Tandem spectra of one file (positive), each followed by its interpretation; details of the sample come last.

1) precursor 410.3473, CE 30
57.0698 66 C4H9+, 71.0855 73 C5H11+, 83.0853 40 C6H11+, 85.1009 100 C6H13+, 89.0595 57, 99.1163 20 C7H15+, 133.0857 23, 177.1116 25, 180.8073 17, 195.1219 41 C8H19O5+
ID: Likely formula C21H44O6 ([M+NH4]+, ion C21H48NO6+). Likely class: Organooxygen compounds. Confidence 0.98. Elutes at 2.4 min.
Candidates for C21H44O6 [M+NH4]+, with the chance of each: CCCCCCCCCCOCC(C)OCCOCCOCCOCCO (in silico) (9%); CCCCCCCCCCOCCCOCCOCCOCCOCCO (in silico) (5%); other (86%)

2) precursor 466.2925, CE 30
325.2734 100 C20H37O3+, 326.2777 6
ID: Lipid: LPE 17:1 (C22H44NO7P, [M+H]+). Elutes at 2.8 min.

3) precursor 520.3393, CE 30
86.0962 6 C5H12N+, 104.1067 68 C5H14NO+, 184.0730 100 C5H15NO4P+, 502.3286 9 C26H49NO6P+ (H2O lost), 520.3387 21 C26H51NO7P+ (precursor)
ID: lysophosphatidylcholine; LPC 18:2; C26H50NO7P; [M+H]+. Elutes at 2.5 min.

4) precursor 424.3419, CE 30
60.0808 17 C3H10N+, 69.0698 6 C5H9+, 80.0641 5, 83.0856 7 C6H11+, 85.0282 92 C4H5O2+, 97.1008 8 C7H13+, 109.1007 7 C8H13+, 255.1619 4, 424.3413 100 C25H46NO4+ (precursor)
ID: Composition C25H46NO4+; not identified further. Likely class: Fatty Acyls. Confidence 1.00. Elutes at 2.4 min.

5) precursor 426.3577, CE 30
60.0807 11 C3H10N+, 85.0282 76 C4H5O2+, 144.1021 3 C7H14NO2+, 265.2522 3 C18H33O+, 367.2838 6 C22H39O4+ (C3H9N lost), 426.3575 100 C25H48NO4+ (precursor)
ID: Composition C25H48NO4+; not identified further. Likely class: Fatty Acyls. Confidence 1.00. Elutes at 3.1 min.

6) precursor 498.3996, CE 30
57.0699 32 C4H9+, 71.0854 82 C5H11+, 83.0853 27 C6H11+, 85.1012 100 C6H13+, 88.1122 45, 89.0596 96 C4H9O2+, 133.0858 88 C6H13O3+, 177.1127 38 C8H17O4+, 182.1189 24, 283.1741 29 C12H27O7+
ID: Composition C25H56NO8+; not identified further. Likely class: Organooxygen compounds. Confidence 1.00. Elutes at 2.2 min.

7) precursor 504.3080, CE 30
81.0696 6 C6H9+, 88.1124 5 C5H14N+, 95.0852 9 C7H11+, 107.0856 8 C8H11+, 109.1010 7 C8H13+, 121.1019 5 C9H13+, 123.1163 5 C9H15+, 280.3287 5, 363.2889 100 C23H39O3+, 364.2944 5
ID: Fragments are those of a lysophosphatidylethanolamine. Mass fits LPE 20:3, C25H46NO7P, as [M+H]+. Elutes at 2.9 min.

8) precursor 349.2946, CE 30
57.0698 59 C4H9+, 61.9070 22, 71.0855 100 C5H11+, 83.0849 34 C6H11+, 85.1011 73 C6H13+, 89.0596 28, 300.7070 29, 325.1772 24
ID: Likely formula C19H40O5 ([M+H]+, ion C19H41O5+). Confidence 0.93. Elutes at 2.5 min.

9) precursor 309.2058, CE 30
103.0844 40, 109.1005 47 C8H13+, 123.0802 46 C8H11O+, 137.1327 100 C10H17+
ID: Composition C18H29O4+; not identified further. Confidence 0.98. Elutes at 2.6 min.

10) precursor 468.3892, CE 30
57.0697 49 C4H9+, 71.0855 64 C5H11+, 85.1010 67 C6H13+, 88.1116 51, 89.0596 100, 131.9365 21, 133.0855 49, 195.1240 28 C11H17NO2+•, 283.1772 23, 327.2798 97
ID: Composition C24H54NO7+; not identified further. Likely class: Organooxygen compounds. Confidence 0.97. Elutes at 2.8 min.

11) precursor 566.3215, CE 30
86.0963 13 C5H12N+, 97.0643 9 C6H9O+, 104.1067 63 C5H14NO+, 146.9818 38 C2H5NaO4P+, 163.0713 8, 184.0729 100, 279.2141 9, 295.1755 8, 507.2488 97, 566.3294 13
ID: Composition C28H50NNaO7P+; not identified further. Likely class: Glycerophospholipids. Confidence 1.00. Elutes at 2.3 min.

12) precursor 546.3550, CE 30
86.0962 7 C5H12N+, 104.1067 68 C5H14NO+, 184.0731 100 C5H15NO4P+, 528.3443 9 C28H51NO6P+ (H2O lost), 546.3540 20 C28H53NO7P+ (precursor)
ID: Lipid: LPC 20:3 (C28H52NO7P, [M+H]+). Elutes at 2.9 min.

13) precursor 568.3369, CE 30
86.0963 12 C5H12N+, 99.8961 8, 104.1067 83 C5H14NO+, 146.9815 17 C2H5NaO4P+, 509.2621 100 C25H43NaO7P+ (C3H9N lost), 568.3317 13 C28H52NNaO7P+ (precursor)
ID: Likely formula C28H52NO7P ([M+Na]+, ion C28H52NNaO7P+). Likely class: Glycerophospholipids. Confidence 0.94. Elutes at 2.8 min.

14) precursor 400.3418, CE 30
60.0807 11 C3H10N+, 85.0283 80 C4H5O2+, 88.1119 6 C5H14N+, 239.2367 4 C16H31O+, 283.2628 4 C18H35O2+, 341.2684 14 C20H37O4+ (C3H9N lost), 400.3420 100 C23H46NO4+ (precursor)
ID: Composition C23H46NO4+; not identified further. Likely class: Fatty Acyls. Confidence 1.00. Elutes at 2.9 min.

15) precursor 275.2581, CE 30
57.0698 100 C4H9+, 71.0855 72 C5H11+, 85.1010 91 C6H13+, 114.8451 38, 254.1272 43
ID: Composition C16H35O3+; not identified further. Confidence 0.99. Elutes at 3.1 min.

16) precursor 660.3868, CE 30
184.0731 100 C5H15NO4P+
ID: Composition C33H59NO10P+; not identified further. Confidence 0.97. Elutes at 3.0 min.

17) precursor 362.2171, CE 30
88.1119 28, 97.0645 76 C6H9O+, 99.0438 100 C5H7O2+, 101.0594 49 C5H9O2+, 104.9922 24, 111.0800 32 C7H11O+, 113.0595 57 C6H9O2+, 115.0752 30 C6H11O2+, 123.0802 33 C8H11O+, 157.0856 22 C8H13O3+
ID: Composition C17H32NO7+; not identified further. Confidence 0.98. Elutes at 2.8 min.

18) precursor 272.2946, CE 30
111.0442 25, 121.1010 10, 167.1065 20, 209.1192 9, 254.2840 100 C17H36N+ (H2O lost), 255.1226 9, 272.2945 18 C17H38NO+ (precursor)
ID: Likely formula C17H37NO ([M+H]+, ion C17H38NO+). Confidence 0.97. Elutes at 2.4 min.

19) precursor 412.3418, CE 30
60.0807 11 C3H10N+, 85.0282 74 C4H5O2+, 144.1016 4 C7H14NO2+, 353.2683 4 C21H37O4+ (C3H9N lost), 412.3418 100 C24H46NO4+ (precursor)
ID: [M+H]+ of CAR 17:1, C24H45NO4 (rule-based lipid annotation). Double-bond position and branching are not determined. Elutes at 2.7 min.

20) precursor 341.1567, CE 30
95.0851 75 C7H11+, 112.8889 50, 177.9948 49, 209.0783 69 C9H14NaO4+, 341.1556 100 C15H26NaO7+ (precursor)
ID: Composition C15H26NaO7+; not identified further. This ion alone may not settle the call. Confidence 0.92. Elutes at 2.5 min.

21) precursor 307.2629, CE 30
55.9452 47, 83.0494 71 C5H7O+, 95.0854 100 C7H11+, 109.1011 62 C8H13+, 121.1010 46 C9H13+, 126.0365 45, 195.1750 63, 307.2622 90 C20H35O2+ (precursor)
ID: Composition C20H35O2+; not identified further. Confidence 1.00. Elutes at 2.8 min.
Candidates for C20H34O2 [M+H]+, with the chance of each: 16-hydroxy-2,6,10,14-tetramethylhexadeca-2,6,14-trien-4-one, CC(C)=CC(=O)CC(C)=CCCC(C)CCCC(C)=CCO (12%); other (88%)

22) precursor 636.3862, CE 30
184.0731 100 C5H15NO4P+, 636.3855 5 C31H59NO10P+ (precursor)
ID: Composition C31H59NO10P+; not identified further. Likely class: Glycerophospholipids. Confidence 0.98. Elutes at 3.0 min.

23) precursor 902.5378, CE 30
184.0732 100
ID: Unassigned. Elutes at 3.1 min.

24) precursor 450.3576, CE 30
85.0283 54 C4H5O2+, 88.1118 22 C5H14N+, 95.0852 18 C7H11+, 97.0644 11 C6H9O+, 101.0600 13 C5H9O2+, 109.1007 16 C8H13+, 113.0599 12 C6H9O2+, 338.4202 12, 366.1337 11, 450.3576 100 C27H48NO4+ (precursor)
ID: Composition C27H48NO4+; not identified further. Likely class: Fatty Acyls. Confidence 0.96. Elutes at 2.7 min.

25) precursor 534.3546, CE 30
59.0602 14, 104.1068 64 C5H14NO+, 128.0670 10, 184.0723 100 C5H15NO4P+, 185.1314 11 C14H17+, 254.1086 13, 314.1822 12, 377.7485 12, 534.3590 16 C27H53NO7P+ (precursor)
ID: Lipid: LPC 19:2 (C27H52NO7P, [M+H]+). Elutes at 3.1 min.

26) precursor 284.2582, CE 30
62.0599 100 C2H8NO+, 69.0698 4 C5H9+, 83.0854 4 C6H11+, 135.1165 4 C10H15+, 205.1949 5 C15H25+ (C2H9NO2 lost), 266.2480 5 C17H32NO+ (H2O lost), 267.2312 10 C17H31O2+ (NH3 lost), 284.2584 37 C17H34NO2+ (precursor)
ID: Fragments are those of a N-acylethanolamine. Mass fits NAE 15:1, C17H33NO2, as [M+H]+. Elutes at 2.7 min.

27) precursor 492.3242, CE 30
88.1117 8, 95.0858 7 C7H11+, 97.0644 12 C6H9O+, 109.1001 7 C8H13+, 235.2519 7, 307.1076 27, 335.3848 7, 351.2895 40, 363.1721 100 C20H28O4P+, 419.2350 42
ID: Composition C28H47NO4P+; not identified further. This ion alone may not settle the call. Confidence 0.92. Elutes at 3.0 min.

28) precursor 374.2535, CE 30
88.1117 100 C5H14N+, 109.1012 56 C8H13+, 113.0599 79 C6H9O2+, 239.7453 54
ID: Composition C19H36NO6+; not identified further. Confidence 0.91. Elutes at 2.4 min.

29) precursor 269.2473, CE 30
69.0696 95 C5H9+, 109.1013 100 C8H13+, 125.1307 77, 165.0909 93
ID: Composition C17H33O2+; not identified further. Confidence 0.97. Elutes at 2.9 min.

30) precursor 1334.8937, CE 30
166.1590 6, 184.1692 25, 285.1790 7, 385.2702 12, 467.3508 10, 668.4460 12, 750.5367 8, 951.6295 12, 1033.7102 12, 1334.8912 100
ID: No annotation. Elutes at 2.8 min.

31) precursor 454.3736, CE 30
57.0699 39 C4H9+, 71.0855 58 C5H11+, 83.0853 24 C6H11+, 85.1013 99 C6H13+, 89.0595 68 C4H9O2+, 99.1170 26 C7H15+, 107.9946 19, 123.0800 25 C8H11O+, 133.0862 100 C6H13O3+, 239.1492 26 C10H23O6+
ID: Likely formula C23H48O7 ([M+NH4]+, ion C23H52NO7+). Likely class: Organooxygen compounds. Confidence 0.96. Elutes at 2.4 min.
Candidates for C23H48O7 [M+NH4]+, with the chance of each: CCCCCCCCCCOCC(C)OCCOCCOCCOCCOCCO (in silico) (17%); other (83%)

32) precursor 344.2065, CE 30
67.9236 46, 88.1117 100 C5H14N+, 109.0651 45 C7H9O+, 123.0797 41 C8H11O+, 171.8018 45, 199.1115 49 C14H15O+
ID: Composition C17H30NO6+; not identified further. This ion alone may not settle the call. Confidence 0.94. Elutes at 2.7 min.

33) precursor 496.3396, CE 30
86.0962 5 C5H12N+, 104.1067 71 C5H14NO+, 184.0731 100 C5H15NO4P+, 478.3303 10, 496.3397 22 C24H51NO7P+ (precursor)
ID: [M+H]+ of LPC 16:0, C24H50NO7P (rule-based lipid annotation). Elutes at 3.1 min.

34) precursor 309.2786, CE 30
83.0857 29 C6H11+, 109.1013 61 C8H13+, 111.1170 32 C8H15+, 123.1166 100 C9H15+, 137.1316 45 C10H17+, 149.1335 26, 167.1436 47 C11H19O+, 179.1790 30 C13H23+, 197.1909 53, 309.2785 72 C20H37O2+ (precursor)
ID: Composition C20H37O2+; not identified further. Confidence 1.00. Elutes at 3.0 min.

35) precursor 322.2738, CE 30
53.9781 12, 62.0600 100 C2H8NO+, 68.0138 12 C3H2NO+, 81.0703 15 C6H9+, 95.0855 16 C7H11+, 109.1008 15 C8H13+, 190.0204 12, 204.1044 11, 243.2103 19 C18H27+ (C2H9NO2 lost), 260.0690 12
ID: Fragments are those of a N-acylethanolamine. Mass fits NAE 18:3, C20H35NO2, as [M+H]+. Elutes at 2.9 min.

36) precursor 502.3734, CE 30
59.0599 33, 71.0854 46 C5H11+, 88.1122 89, 89.0595 100, 99.8914 30, 121.0645 30 C8H9O+, 133.0860 69, 165.0916 40 C10H13O2+, 291.2327 31, 359.2060 48 C18H31O7+
ID: Composition C27H52NO7+; not identified further. Likely class: Benzene and substituted derivatives. Confidence 0.99. Elutes at 2.8 min.

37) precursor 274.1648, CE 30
101.0595 33 C5H9O2+, 111.0803 45 C7H11O+, 113.0594 75 C6H9O2+, 160.0161 34, 169.1228 52 C10H17O2+, 193.1221 94 C12H17O2+ (CH7NO3 lost), 211.1329 71 C12H19O3+ (CH5NO2 lost), 221.1178 61, 239.1282 100 C13H19O4+ (H2O + NH3 lost)
ID: Likely formula C13H20O5 ([M+NH4]+, ion C13H24NO5+). Confidence 0.94. Elutes at 2.3 min.
Candidates for C13H20O5 [M+NH4]+, with the chance of each: CC1CC(C)(C2OC(=O)C(C)C(O)C2C)OC1=O (19%); CC(=O)C1(C)CC2(O)CC(C)(C(C)=O)OC2(C)O1 (8%); other (73%)

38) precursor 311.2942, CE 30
69.0698 90 C5H9+, 70.0009 52, 85.0891 53, 97.1013 64 C7H13+, 109.1009 100 C8H13+, 123.0809 64 C8H11O+, 123.1175 64 C9H15+, 137.1323 70 C10H17+, 149.1325 53 C11H17+, 268.2307 52
ID: Composition C20H39O2+; not identified further. Confidence 0.94. Elutes at 2.5 min.
Candidates for C20H38O2 [M+H]+, with the chance of each: CCC(C)(O)CCC1C(C)(O)CCC2C(C)(C)CCCC21C (13%); CC(CCO)CCC1(C)C(C)CCC2(C)C1CCCC2(C)O (6%); other (81%)

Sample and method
Species: Caenorhabditis elegans
MS platform: Thermo Orbitrap ID-X Tribrid
Genotype: wild type
Medium: NGM plates with OP50, 51 mM NaCl
Material: whole worms (day 1 adults)
Method: positive mode lipidomics, C18
Time: day 1 adult
Run details: sample source: C.Elegans tissue
Project: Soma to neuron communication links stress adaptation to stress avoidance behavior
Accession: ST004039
